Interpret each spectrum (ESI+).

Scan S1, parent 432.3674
127.039(3.1)
158.078(3.6)
282.314(8.6) [C19H40N+]
311.296(3.1)
312.329(5.6)
354.340(4.3)
396.346(10.8) [C24H46NO3+ loss of 2 H2O]
397.350(3.2)
414.358(100.0) [C24H48NO4+ loss of H2O]
415.363(25.5)
416.364(6.7)
Result: C24H50NO5+; most likely C24H49NO5 as [M+H]+. No structure assigned. Estimated probability 0.94. tR 6.8 min.

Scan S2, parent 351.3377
123.090(6.3)
333.327(67.2) [C22H41N2+ loss of H2O]
334.330(18.0)
336.293(4.6)
351.336(100.0) [C22H43N2O+ (precursor)]
Result: Ion formula C22H43N2O+; adduct and structure open. Estimated probability 0.93. tR 7.1 min.

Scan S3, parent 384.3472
266.972(5.3)
271.282(6.2)
296.295(6.6) [C19H38NO+ loss of C4H8O2]
320.330(16.5) [C22H42N+ loss of CH2O2 + H2O]
338.341(100.0) [C22H44NO+ loss of CH2O2]
339.347(29.9)
340.352(6.0)
Result: C23H46NO3+; most likely C23H45NO3 as [M+H]+. No structure assigned. Estimated probability 0.96. tR 7.2 min.
Ranked candidates for C23H45NO3 [M+H]+: 2-amino-8-oxotricosanoic acid, CCCCCCCCCCCCCCCC(=O)CCCCCC(N)C(=O)O, p=0.14; 23-amino-23-oxotricosanoic acid, NC(=O)CCCCCCCCCCCCCCCCCCCCCC(=O)O, p=0.06; something else, p=0.80

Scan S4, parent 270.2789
88.077(4.2) [C4H10NO+]
100.075(2.7) [C5H10NO+]
102.092(10.2) [C5H12NO+]
116.105(3.0)
270.279(100.0) [C17H36NO+ (precursor)]
Result: C17H36NO+; most likely C17H35NO as [M+H]+. No structure assigned. Estimated probability 0.91. tR 8.2 min.
Ranked candidates for C17H35NO [M+H]+: Capsi-amide, CC(=O)NCCCCCCCCCCCCC(C)C, p=0.12; Heptadecanamide, CCCCCCCCCCCCCCCCC(N)=O, p=0.07; N-Methyl hexadecanamide, CCCCCCCCCCCCCCCC(=O)NC, p=0.05; something else, p=0.76

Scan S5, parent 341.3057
67.055(1.8) [C5H7+]
69.071(2.2) [C5H9+]
71.086(7.3) [C5H11+]
81.071(8.6) [C6H9+]
83.048(1.8) [C5H7O+]
83.086(4.2) [C6H11+]
85.102(11.2) [C6H13+]
89.060(3.4)
95.086(17.1) [C7H11+]
96.087(1.9)
97.066(1.6) [C6H9O+]
97.101(5.0) [C7H13+]
103.076(2.2)
109.101(11.8) [C8H13+]
111.117(3.2) [C8H15+]
121.104(2.0)
123.116(5.0) [C9H15+]
125.095(2.3) [C8H13O+]
135.117(2.4) [C10H15+]
137.133(2.9) [C10H17+]
139.110(1.8) [C9H15O+]
149.131(2.4)
159.137(2.2) [C9H19O2+]
267.269(4.1) [C18H35O+ loss of C3H6O2]
285.278(15.4) [C18H37O2+ loss of C3H4O]
286.284(2.8)
303.290(1.9) [C18H39O3+ loss of C3H2]
341.305(100.0) [C21H41O3+ (precursor)]
Result: Ion formula C21H41O3+; adduct and structure open. Class: Glycerolipids. Estimated probability 1.00. tR 8.6 min.

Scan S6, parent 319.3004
67.056(6.5)
79.055(10.6) [C6H7+]
81.071(56.5) [C6H9+]
82.074(6.7)
91.053(8.9) [C7H7+]
93.070(15.2) [C7H9+]
95.085(100.0) [C7H11+]
96.089(6.8)
97.101(10.9) [C7H13+]
105.069(13.8) [C8H9+]
107.086(13.2) [C8H11+]
109.101(65.8) [C8H13+]
110.105(6.3)
119.086(10.6) [C9H11+]
121.102(23.4)
123.117(31.6) [C9H15+]
133.100(16.6) [C10H13+]
135.116(14.8) [C10H15+]
137.133(15.4) [C10H17+]
147.113(7.6)
149.131(8.7) [C11H17+]
151.149(9.7)
161.133(19.0) [C12H17+]
163.148(7.9) [C12H19+]
175.148(7.0) [C13H19+]
235.204(5.7) [C16H27O+ loss of C6H12]
301.287(20.4) [C22H37+ loss of H2O]
319.300(77.8) [C22H39O+ (precursor)]
Result: Ion formula C22H39O+; adduct and structure open. Estimated probability 1.00. tR 8.8 min.

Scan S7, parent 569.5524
81.070(6.0) [C6H9+]
85.103(4.7)
89.059(4.4)
95.086(20.3) [C7H11+]
97.101(7.0) [C7H13+]
99.119(4.0)
103.076(4.4) [C5H11O2+]
109.102(19.9) [C8H13+]
111.115(12.5)
123.118(9.6) [C9H15+]
137.131(7.3)
151.148(5.8) [C11H19+]
249.261(5.1)
267.268(51.4) [C18H35O+]
268.271(6.5)
269.277(5.2)
285.278(100.0) [C18H37O2+]
286.282(18.7)
303.287(16.6) [C18H39O3+]
Result: Ion formula C36H73O4+; adduct and structure open. Estimated probability 1.00. tR 9.1 min.

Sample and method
Source: Mus musculus
Mass spectrometer: impact
Method: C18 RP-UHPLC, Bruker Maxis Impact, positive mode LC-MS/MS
Tags: GNPS, Metabolomics, mus musculus
